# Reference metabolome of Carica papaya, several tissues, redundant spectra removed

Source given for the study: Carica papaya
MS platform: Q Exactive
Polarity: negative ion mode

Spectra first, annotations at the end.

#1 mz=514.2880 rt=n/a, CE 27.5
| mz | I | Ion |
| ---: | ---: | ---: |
| 58.0302 | 41 | C2H4NO- |
| 59.0138 | 75 | C2H3O2- |
| 61.9883 | 49 |  |
| 69.9530 | 20 |  |
| 73.0408 | 25 |  |
| 74.0248 | 179 | C2H4NO2- |
| 87.0565 | 38 |  |
| 115.0516 | 28 |  |
| 129.1036 | 110 | C6H13N2O- |
| 130.0876 | 32 |  |
| 143.1191 | 113 | C7H15N2O- |
| 151.0877 | 26 |  |
| 153.1035 | 40 | C8H13N2O- |
| 168.1144 | 104 | C8H14N3O- |
| 169.0993 | 30 |  |
| 179.1187 | 21 |  |
| 183.1142 | 40 | C9H15N2O2- |
| 186.1248 | 77 | C8H16N3O2- |
| 187.1086 | 40 | C8H15N2O3- |
| 210.1248 | 293 | C10H16N3O2- |
| 211.1288 | 22 |  |
| 214.1561 | 179 | C10H20N3O2- |
| 228.1354 | 150 | C10H18N3O3- |
| 327.2404 | 92 | C16H31N4O3- |
| 384.2614 | 29 |  |
| 470.2620 | 1000 | C21H36N5O7- |
| 471.2649 | 142 |  |
| 514.2877 | 234 | C23H40N5O8- (precursor) |
#2 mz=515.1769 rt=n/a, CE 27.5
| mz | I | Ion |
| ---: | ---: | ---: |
| 57.0344 | 38 |  |
| 59.0138 | 1000 | C2H3O2- |
| 61.9883 | 43 |  |
| 71.0139 | 161 | C3H3O2- |
| 73.0295 | 206 | C3H5O2- |
| 83.0141 | 60 | C4H3O2- |
| 85.0296 | 40 | C4H5O2- |
| 87.0089 | 45 | C3H3O3- |
| 89.0247 | 28 |  |
| 97.0662 | 46 | C6H9O- |
| 101.0245 | 144 | C4H5O3- |
| 107.0504 | 92 | C7H7O- |
| 113.0245 | 58 | C5H5O3- |
| 120.0585 | 26 |  |
| 135.0456 | 40 | C8H7O2- |
| 161.0462 | 30 |  |
| 161.0975 | 124 | C11H13O- |
| 161.1340 | 58 | C12H17- |
| 187.1129 | 182 | C13H15O- |
| 189.0918 | 64 | C12H13O2- |
| 205.1239 | 75 | C13H17O2- |
| 207.1036 | 33 |  |
| 223.1340 | 662 | C13H19O3- |
| 224.1373 | 57 |  |
| 249.1129 | 75 | C14H17O4- |
| 267.1236 | 583 | C14H19O5- |
| 268.1271 | 53 |  |
| 471.1837 | 118 |  |
#3 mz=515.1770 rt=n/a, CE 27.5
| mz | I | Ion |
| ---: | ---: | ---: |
| 57.0345 | 41 | C3H5O- |
| 59.0138 | 1000 | C2H3O2- |
| 61.9883 | 130 |  |
| 71.0138 | 146 | C3H3O2- |
| 73.0295 | 148 | C3H5O2- |
| 83.0141 | 47 | C4H3O2- |
| 85.0296 | 32 |  |
| 87.0089 | 82 | C3H3O3- |
| 89.0245 | 38 |  |
| 97.0659 | 37 |  |
| 101.0246 | 114 | C4H5O3- |
| 107.0503 | 83 | C7H7O- |
| 113.0247 | 57 | C5H5O3- |
| 120.0585 | 39 |  |
| 135.0454 | 30 |  |
| 161.0975 | 133 | C11H13O- |
| 161.1339 | 68 | C12H17- |
| 163.1129 | 45 | C11H15O- |
| 187.1131 | 197 | C13H15O- |
| 189.0923 | 79 | C12H13O2- |
| 205.1240 | 65 | C13H17O2- |
| 223.1339 | 654 | C13H19O3- |
| 224.1370 | 43 |  |
| 229.1230 | 41 | C15H17O2- |
| 249.1136 | 73 | C14H17O4- |
| 267.1235 | 637 | C14H19O5- |
| 268.1273 | 58 |  |
| 471.1854 | 90 |  |
#4 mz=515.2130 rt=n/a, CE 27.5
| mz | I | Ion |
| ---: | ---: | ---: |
| 59.0138 | 1000 | C2H3O2- |
| 60.0171 | 11 |  |
| 61.9883 | 33 |  |
| 71.0138 | 77 | C3H3O2- |
| 73.0296 | 14 |  |
| 85.0299 | 11 |  |
| 101.0249 | 20 |  |
| 113.0249 | 13 |  |
| 121.0301 | 19 |  |
| 221.0822 | 22 |  |
| 237.0766 | 11 |  |
| 381.1184 | 90 | C18H21O9- |
| 382.1251 | 10 |  |
#5 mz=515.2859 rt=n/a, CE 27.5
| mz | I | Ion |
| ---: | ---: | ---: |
| 59.0138 | 1000 | C2H3O2- |
| 60.0171 | 12 |  |
| 61.9883 | 21 |  |
| 71.0138 | 153 | C3H3O2- |
| 72.9932 | 11 |  |
| 73.0295 | 112 | C3H5O2- |
| 83.0139 | 34 |  |
| 85.0296 | 34 |  |
| 89.0246 | 53 | C3H5O3- |
| 101.0246 | 113 | C4H5O3- |
| 113.0246 | 40 | C5H5O3- |
| 119.0351 | 19 |  |
| 161.0458 | 10 |  |
| 293.2123 | 19 |  |
| 381.1194 | 13 |  |
| 455.2644 | 22 |  |
| 473.2748 | 44 | C24H41O9- |
| 497.2754 | 52 | C26H41O9- |
| 515.2859 | 997 | C26H43O10- (precursor) |
#6 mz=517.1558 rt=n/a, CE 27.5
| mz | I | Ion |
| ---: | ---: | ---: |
| 59.0138 | 239 | C2H3O2- |
| 71.0139 | 50 | C3H3O2- |
| 83.0139 | 89 | C4H3O2- |
| 93.0347 | 252 | C6H5O- |
| 111.0090 | 881 | C5H3O3- |
| 115.0039 | 25 |  |
| 119.0504 | 174 | C8H7O- |
| 133.0662 | 97 | C9H9O- |
| 147.0455 | 46 | C9H7O2- |
| 161.0610 | 1000 | C10H9O2- |
| 162.0641 | 54 |  |
| 163.0406 | 31 |  |
| 173.0609 | 149 | C11H9O2- |
| 203.0353 | 31 |  |
| 203.0715 | 119 | C12H11O3- |
| 205.0507 | 445 | C11H9O4- |
| 206.0539 | 27 |  |
| 215.0711 | 56 | C13H11O3- |
| 233.0822 | 38 |  |
| 247.0608 | 45 | C13H11O5- |
| 251.0919 | 52 | C13H15O5- |
| 277.0716 | 276 | C14H13O6- |
| 295.0824 | 911 | C14H15O7- |
| 296.0857 | 74 |  |
| 367.1036 | 900 | C17H19O9- |
| 368.1062 | 94 |  |
| 409.1154 | 33 |  |
| 457.1340 | 42 | C20H25O12- |
#7 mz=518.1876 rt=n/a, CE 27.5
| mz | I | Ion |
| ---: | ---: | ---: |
| 59.0138 | 331 | C2H3O2- |
| 61.9883 | 1000 |  |
| 71.0139 | 53 | C3H3O2- |
| 73.0296 | 26 |  |
| 83.0141 | 16 |  |
| 85.0299 | 17 |  |
| 89.0246 | 24 |  |
| 101.0246 | 51 | C4H5O3- |
| 113.0247 | 20 |  |
| 161.0459 | 15 |  |
| 369.1937 | 10 |  |
| 411.2053 | 12 |  |
#8 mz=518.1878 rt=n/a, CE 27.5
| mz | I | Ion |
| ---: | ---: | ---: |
| 59.0138 | 369 | C2H3O2- |
| 61.9883 | 1000 |  |
| 71.0139 | 101 | C3H3O2- |
| 73.0295 | 111 | C3H5O2- |
| 83.0139 | 36 |  |
| 85.0296 | 22 |  |
| 89.0246 | 36 |  |
| 101.0245 | 133 | C4H5O3- |
| 113.0246 | 58 | C5H5O3- |
| 119.0353 | 28 |  |
| 131.0351 | 17 |  |
| 137.0974 | 27 |  |
| 143.0350 | 20 |  |
| 149.0457 | 29 |  |
| 161.0457 | 57 | C6H9O5- |
| 203.0556 | 10 |  |
| 221.0668 | 17 |  |
#9 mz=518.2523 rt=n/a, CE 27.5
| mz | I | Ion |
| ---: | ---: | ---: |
| 61.9883 | 10 |  |
| 78.9591 | 437 | O3P- |
| 96.9697 | 59 | H2O4P- |
| 150.9802 | 14 |  |
| 152.9960 | 1000 | C3H6O5P- |
| 153.9993 | 17 |  |
| 171.0067 | 35 |  |
| 431.2204 | 252 | C21H36O7P- |
| 432.2231 | 35 |  |
| 518.2527 | 54 | C24H41NO9P- (precursor) |
#10 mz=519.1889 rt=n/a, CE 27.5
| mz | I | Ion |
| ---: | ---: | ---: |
| 59.0138 | 1000 | C2H3O2- |
| 61.9884 | 137 |  |
| 71.0139 | 681 | C3H3O2- |
| 73.0296 | 92 | C3H5O2- |
| 74.0247 | 68 |  |
| 83.0139 | 51 | C4H3O2- |
| 85.0297 | 174 | C4H5O2- |
| 87.0089 | 51 | C3H3O3- |
| 89.0246 | 658 | C3H5O3- |
| 95.0141 | 54 | C5H3O2- |
| 101.0246 | 352 | C4H5O3- |
| 113.0247 | 282 | C5H5O3- |
| 119.0352 | 235 | C4H7O4- |
| 135.0454 | 74 | C8H7O2- |
| 143.0352 | 55 | C6H7O4- |
| 161.0461 | 79 | C6H9O5- |
| 179.0566 | 99 | C6H11O6- |
| 263.0711 | 92 | C17H11O3- |
| 281.0819 | 203 | C17H13O4- |
| 291.0673 | 52 |  |
| 293.0816 | 60 | C18H13O4- |
| 309.0770 | 620 | C18H13O5- |
| 310.0802 | 63 |  |
| 323.0921 | 106 | C19H15O5- |
| 324.1001 | 281 | C19H16O5-• |
| 339.1240 | 660 | C20H19O5- |
| 340.1272 | 75 |  |
| 415.2331 | 59 |  |
#11 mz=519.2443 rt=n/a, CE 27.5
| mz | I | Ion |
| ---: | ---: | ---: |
| 59.0138 | 902 | C2H3O2- |
| 61.9883 | 131 |  |
| 71.0139 | 1000 | C3H3O2- |
| 73.0295 | 310 | C3H5O2- |
| 83.0140 | 116 | C4H3O2- |
| 85.0296 | 339 | C4H5O2- |
| 87.0089 | 148 | C3H3O3- |
| 88.9882 | 175 | C2HO4- |
| 89.0245 | 394 | C3H5O3- |
| 95.0141 | 68 | C5H3O2- |
| 97.0297 | 61 | C5H5O2- |
| 99.0089 | 103 | C4H3O3- |
| 101.0246 | 569 | C4H5O3- |
| 113.0246 | 360 | C5H5O3- |
| 115.0039 | 60 | C4H3O4- |
| 125.0248 | 102 | C6H5O3- |
| 131.0352 | 104 | C5H7O4- |
| 133.0146 | 81 | C4H5O5- |
| 135.0455 | 256 | C8H7O2- |
| 149.0457 | 156 | C5H9O5- |
| 161.0458 | 316 | C6H9O5- |
| 179.0350 | 104 | C9H7O4- |
| 293.0870 | 80 | C11H17O9- |
| 343.1763 | 108 | C17H27O7- |
| 387.2026 | 544 | C19H31O8- |
| 388.2060 | 62 |  |
| 475.2179 | 152 | C22H35O11- |
| 519.2437 | 762 | C24H39O12- (precursor) |
#12 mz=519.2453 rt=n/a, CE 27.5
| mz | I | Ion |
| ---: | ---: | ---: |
| 59.0138 | 1000 | C2H3O2- |
| 61.9883 | 172 |  |
| 71.0139 | 414 | C3H3O2- |
| 72.9933 | 29 |  |
| 73.0296 | 239 | C3H5O2- |
| 83.0139 | 61 | C4H3O2- |
| 85.0296 | 126 | C4H5O2- |
| 87.0089 | 27 |  |
| 89.0246 | 180 | C3H5O3- |
| 95.0140 | 27 |  |
| 101.0246 | 242 | C4H5O3- |
| 113.0247 | 270 | C5H5O3- |
| 115.0039 | 85 | C4H3O4- |
| 119.0353 | 73 | C4H7O4- |
| 130.0878 | 44 |  |
| 131.0356 | 35 |  |
| 133.0146 | 139 | C4H5O5- |
| 135.0455 | 62 | C8H7O2- |
| 143.0358 | 30 |  |
| 149.0460 | 39 |  |
| 161.0457 | 99 | C6H9O5- |
| 179.0567 | 72 | C6H11O6- |
| 403.1034 | 32 |  |
| 415.2343 | 151 | C21H35O8- |
| 433.2475 | 35 |  |
| 456.2831 | 85 |  |
| 475.2172 | 35 |  |
| 519.2449 | 88 | C24H39O12- (precursor) |
#13 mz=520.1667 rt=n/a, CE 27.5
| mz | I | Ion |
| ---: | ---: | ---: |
| 59.0138 | 91 | C2H3O2- |
| 61.9883 | 379 |  |
| 71.0139 | 81 | C3H3O2- |
| 85.0297 | 40 | C4H5O2- |
| 89.0245 | 46 | C3H5O3- |
| 94.0663 | 96 | C6H8N- |
| 113.0247 | 63 | C5H5O3- |
| 115.0040 | 53 | C4H3O4- |
| 116.9287 | 35 |  |
| 120.0127 | 37 |  |
| 122.0251 | 110 | C6H4NO2- |
| 122.0614 | 471 | C7H8NO- |
| 133.0145 | 200 | C4H5O5- |
| 134.0614 | 113 | C8H8NO- |
| 135.0454 | 73 | C8H7O2- |
| 152.0719 | 1000 | C8H10NO2- |
| 153.0757 | 42 |  |
| 179.0350 | 64 | C9H7O4- |
| 196.0616 | 855 | C9H10NO4- |
| 197.0650 | 47 |  |
| 210.0772 | 61 | C10H12NO4- |
| 238.0724 | 76 | C11H12NO5- |
| 298.0931 | 61 | C13H16NO7- |
| 358.1144 | 104 | C15H20NO9- |
| 400.1251 | 382 | C17H22NO10- |
| 401.1283 | 50 |  |
| 502.1541 | 47 |  |
| 520.1644 | 90 | C21H30NO14- (precursor) |
#14 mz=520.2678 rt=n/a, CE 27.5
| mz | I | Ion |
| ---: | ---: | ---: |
| 59.0137 | 12 |  |
| 61.9884 | 18 |  |
| 78.9591 | 422 | O3P- |
| 79.9574 | 13 |  |
| 88.9881 | 23 |  |
| 96.9697 | 58 | H2O4P- |
| 150.9802 | 16 |  |
| 152.9960 | 1000 | C3H6O5P- |
| 153.9993 | 16 |  |
| 171.0067 | 53 | C3H8O6P- |
| 279.2339 | 11 |  |
| 431.2198 | 19 |  |
| 433.2360 | 262 | C21H38O7P- |
| 434.2404 | 40 |  |
#15 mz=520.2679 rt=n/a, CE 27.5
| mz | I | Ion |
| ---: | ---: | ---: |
| 78.9591 | 433 | O3P- |
| 88.9881 | 13 |  |
| 96.9697 | 56 | H2O4P- |
| 150.9802 | 16 |  |
| 152.9960 | 1000 | C3H6O5P- |
| 153.9993 | 22 |  |
| 171.0065 | 48 | C3H8O6P- |
| 279.2314 | 10 |  |
| 433.2361 | 241 | C21H38O7P- |
| 434.2395 | 37 |  |
| 520.2616 | 63 |  |
#16 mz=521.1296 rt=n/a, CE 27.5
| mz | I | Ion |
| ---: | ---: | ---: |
| 57.0346 | 33 |  |
| 59.0138 | 319 | C2H3O2- |
| 61.9883 | 103 |  |
| 71.0138 | 201 | C3H3O2- |
| 73.0294 | 60 | C3H5O2- |
| 81.0346 | 83 | C5H5O- |
| 83.0139 | 78 | C4H3O2- |
| 85.0296 | 94 | C4H5O2- |
| 89.0245 | 63 | C3H5O3- |
| 93.0346 | 50 | C6H5O- |
| 101.0245 | 126 | C4H5O3- |
| 113.0247 | 98 | C5H5O3- |
| 119.0503 | 130 | C8H7O- |
| 123.0454 | 257 | C7H7O2- |
| 125.0247 | 97 | C6H5O3- |
| 167.0352 | 705 | C8H7O4- |
| 168.0385 | 37 |  |
| 179.0354 | 46 | C9H7O4- |
| 181.0508 | 30 |  |
| 191.0352 | 79 | C10H7O4- |
| 209.0455 | 45 | C10H9O5- |
| 273.0767 | 1000 | C15H13O5- |
| 274.0801 | 93 |  |
| 297.0768 | 151 | C17H13O5- |
| 315.0861 | 34 |  |
| 359.2800 | 82 |  |
| 461.3127 | 37 |  |
| 477.1403 | 132 | C23H25O11- |
#17 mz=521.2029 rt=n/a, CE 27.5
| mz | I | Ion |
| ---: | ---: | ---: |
| 58.0060 | 32 |  |
| 59.0138 | 1000 | C2H3O2- |
| 61.9883 | 81 |  |
| 71.0138 | 586 | C3H3O2- |
| 72.9930 | 35 |  |
| 73.0295 | 211 | C3H5O2- |
| 83.0140 | 28 |  |
| 85.0296 | 144 | C4H5O2- |
| 87.0089 | 45 | C3H3O3- |
| 89.0245 | 673 | C3H5O3- |
| 95.0138 | 39 |  |
| 101.0245 | 385 | C4H5O3- |
| 113.0246 | 265 | C5H5O3- |
| 119.0352 | 304 | C4H7O4- |
| 131.0352 | 39 |  |
| 143.0352 | 80 | C6H7O4- |
| 149.0459 | 30 |  |
| 160.0530 | 58 |  |
| 161.0457 | 72 | C6H9O5- |
| 172.0533 | 30 |  |
| 179.0561 | 150 | C6H11O6- |
| 189.0559 | 47 | C11H9O3- |
| 190.0638 | 53 |  |
| 205.0868 | 41 | C12H13O3- |
| 296.1058 | 35 |  |
| 311.1287 | 37 |  |
| 341.1396 | 225 | C20H21O5- |
| 477.2337 | 195 |  |
#18 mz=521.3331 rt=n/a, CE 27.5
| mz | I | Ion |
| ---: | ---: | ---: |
| 57.0344 | 9 |  |
| 59.0138 | 175 | C2H3O2- |
| 61.9883 | 25 |  |
| 70.8959 | 9 |  |
| 71.0138 | 107 | C3H3O2- |
| 72.9931 | 11 | C2HO3- |
| 73.0297 | 23 | C3H5O2- |
| 83.0141 | 16 | C4H3O2- |
| 85.0295 | 35 | C4H5O2- |
| 87.0089 | 9 |  |
| 88.0406 | 14 |  |
| 89.0245 | 41 | C3H5O3- |
| 95.0140 | 9 |  |
| 99.0089 | 9 |  |
| 101.0246 | 63 | C4H5O3- |
| 113.0248 | 32 | C5H5O3- |
| 115.0039 | 10 |  |
| 119.0351 | 12 | C4H7O4- |
| 135.0455 | 68 | C8H7O2- |
| 136.0489 | 33 |  |
| 161.0463 | 10 |  |
| 313.2381 | 28 | C18H33O4- |
| 341.2700 | 58 | C20H37O4- |
| 359.2803 | 256 | C20H39O5- |
| 360.2840 | 32 |  |
| 461.3156 | 16 |  |
| 503.3230 | 13 | C26H47O9- |
| 521.3328 | 1000 | C26H49O10- (precursor) |
#19 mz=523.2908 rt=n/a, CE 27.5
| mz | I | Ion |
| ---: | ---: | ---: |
| 71.0139 | 13 |  |
| 72.9930 | 44 | C2HO3- |
| 83.0138 | 18 |  |
| 99.0089 | 96 | C4H3O3- |
| 100.0171 | 19 |  |
| 111.0089 | 42 | C5H3O3- |
| 113.9961 | 285 | C4H2O4-• |
| 115.0038 | 13 |  |
| 128.0119 | 22 |  |
| 156.0067 | 522 | C6H4O5-• |
| 157.0115 | 19 |  |
| 174.0172 | 1000 | C6H6O6-• |
| 175.0210 | 41 |  |
| 227.2015 | 12 |  |
| 331.2633 | 14 |  |
| 349.2732 | 24 |  |
| 361.2750 | 29 |  |
| 363.2917 | 24 |  |
| 391.2864 | 15 |  |
| 405.2646 | 32 |  |
| 419.2812 | 11 |  |
| 423.2752 | 272 | C24H39O6- |
| 424.2780 | 41 |  |
| 461.2909 | 37 |  |
| 463.2700 | 227 | C26H39O7- |
| 464.2734 | 37 |  |
| 487.2690 | 18 |  |
| 505.2799 | 21 |  |
#20 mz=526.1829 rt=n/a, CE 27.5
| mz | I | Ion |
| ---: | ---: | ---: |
| 59.0138 | 205 | C2H3O2- |
| 61.9884 | 175 |  |
| 71.0139 | 90 | C3H3O2- |
| 122.0613 | 93 | C7H8NO- |
| 251.0826 | 66 | C15H11N2O2- |
| 253.0613 | 114 | C14H9N2O3- |
| 253.0974 | 55 | C15H13N2O2- |
| 265.0621 | 144 | C15H9N2O3- |
| 266.0674 | 57 |  |
| 267.0777 | 75 | C15H11N2O3- |
| 280.0847 | 90 |  |
| 281.0923 | 132 | C16H13N2O3- |
| 283.1085 | 130 | C16H15N2O3- |
| 307.0736 | 61 | C17H11N2O4- |
| 315.1104 | 66 | C14H19O8- |
| 363.1718 | 79 | C22H23N2O3- |
| 407.1616 | 120 | C23H23N2O5- |
| 432.1569 | 322 | C24H22N3O5- |
| 450.1677 | 101 | C24H24N3O6- |
| 451.1519 | 64 | C24H23N2O7- |
| 464.1823 | 59 | C25H26N3O6- |
| 476.1462 | 285 | C25H22N3O7- |
| 485.3501 | 109 |  |
| 494.1572 | 319 | C25H24N3O8- |
| 495.1571 | 68 |  |
| 508.1724 | 912 | C26H26N3O8- |
| 509.1748 | 144 |  |
| 526.1828 | 1000 | C26H28N3O9- (precursor) |
#21 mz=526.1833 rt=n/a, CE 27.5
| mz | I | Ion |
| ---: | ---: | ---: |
| 59.0138 | 322 | C2H3O2- |
| 61.9883 | 163 |  |
| 71.0139 | 126 | C3H3O2- |
| 101.0245 | 63 | C4H5O3- |
| 122.0615 | 74 | C7H8NO- |
| 190.0508 | 59 | C10H8NO3- |
| 239.1196 | 59 | C15H15N2O- |
| 251.0820 | 58 | C15H11N2O2- |
| 253.0607 | 90 | C11H11NO6-• |
| 253.0991 | 56 | C15H13N2O2- |
| 265.0617 | 113 | C15H9N2O3- |
| 267.0769 | 78 | C15H11N2O3- |
| 280.0850 | 78 | C16H12N2O3-• |
| 281.0930 | 118 | C16H13N2O3- |
| 283.1089 | 129 | C16H15N2O3- |
| 311.1031 | 56 | C17H15N2O4- |
| 315.1119 | 55 |  |
| 363.1735 | 60 | C22H23N2O3- |
| 407.1596 | 146 | C20H25NO8-• |
| 432.1563 | 266 | C24H22N3O5- |
| 450.1660 | 131 | C24H24N3O6- |
| 451.1550 | 74 |  |
| 476.1466 | 204 | C25H22N3O7- |
| 494.1566 | 573 | C25H24N3O8- |
| 495.1608 | 102 |  |
| 508.1725 | 441 | C26H26N3O8- |
| 509.1765 | 99 |  |
| 526.1826 | 1000 | C26H28N3O9- (precursor) |
#22 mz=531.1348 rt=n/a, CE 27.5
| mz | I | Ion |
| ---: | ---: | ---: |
| 59.0138 | 94 | C2H3O2- |
| 71.0139 | 155 | C3H3O2- |
| 83.0139 | 120 | C4H3O2- |
| 87.0088 | 147 | C3H3O3- |
| 109.0297 | 118 | C6H5O2- |
| 111.0090 | 215 | C5H3O3- |
| 115.0039 | 348 | C4H3O4- |
| 135.0454 | 98 | C8H7O2- |
| 139.0039 | 229 |  |
| 149.0246 | 102 | C8H5O3- |
| 156.0067 | 203 | C6H4O5-• |
| 157.0145 | 301 | C6H5O5- |
| 161.0246 | 77 | C9H5O3- |
| 163.0400 | 72 | C9H7O3- |
| 174.0172 | 217 | C6H6O6-• |
| 175.0252 | 301 | C6H7O6- |
| 191.0351 | 108 | C10H7O4- |
| 193.0506 | 329 | C10H9O4- |
| 206.0222 | 77 |  |
| 207.0664 | 186 | C11H11O4- |
| 233.0454 | 159 | C12H9O5- |
| 234.0532 | 154 | C12H10O5-• |
| 275.0561 | 72 | C14H11O6- |
| 289.0715 | 107 | C15H13O6- |
| 307.0823 | 1000 | C15H15O7- |
| 308.0854 | 100 |  |
| 309.0616 | 72 | C14H13O8- |
| 471.1147 | 147 | C20H23O13- |

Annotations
1 (514.2880): C23H40N5O8-; most likely C23H41N5O8 as [M-H]-. No structure assigned.
2 (515.1769): Composition C23H31O13-; not identified further.
3 (515.1770): Composition C23H31O13-; not identified further.
4 (515.2130): Composition C24H35O12-; not identified further.
5 (515.2859): C26H43O10-; most likely C26H44O10 as [M-H]-. No structure assigned.
6 (517.1558): Composition C22H29O14-; not identified further.
7 (518.1876): Best ion formula, uncertain: C22H32NO13-.
8 (518.1878): Best ion formula, uncertain: C22H32NO13-.
9 (518.2523): Lipid LPS 18:3 (C24H42NO9P, [M-H]-); chains and positions are not fixed.
10 (519.1889): Composition C26H31O11-; not identified further.
11 (519.2443): Composition C24H39O12-; not identified further.
12 (519.2453): Composition C24H39O12-; not identified further.
13 (520.1667): Best ion formula, uncertain: C21H30NO14-.
14 (520.2678): C24H43NO9P-; most likely C24H44NO9P as [M-H]-. No structure assigned.
15 (520.2679): C24H43NO9P-; most likely C24H44NO9P as [M-H]-. No structure assigned. Likely class: Glycerophospholipids.
16 (521.1296): Composition C24H25O13-; not identified further.
17 (521.2029): C26H33O11-; most likely C26H34O11 as [M-H]-. No structure assigned.
18 (521.3331): C26H49O10-; most likely C26H50O10 as [M-H]-. No structure assigned.
19 (523.2908): Composition C28H43O9-; not identified further.
20 (526.1829): Composition C26H28N3O9-; not identified further.
21 (526.1833): Composition C26H28N3O9-; not identified further.
22 (531.1348): Composition C22H27O15-; not identified further.
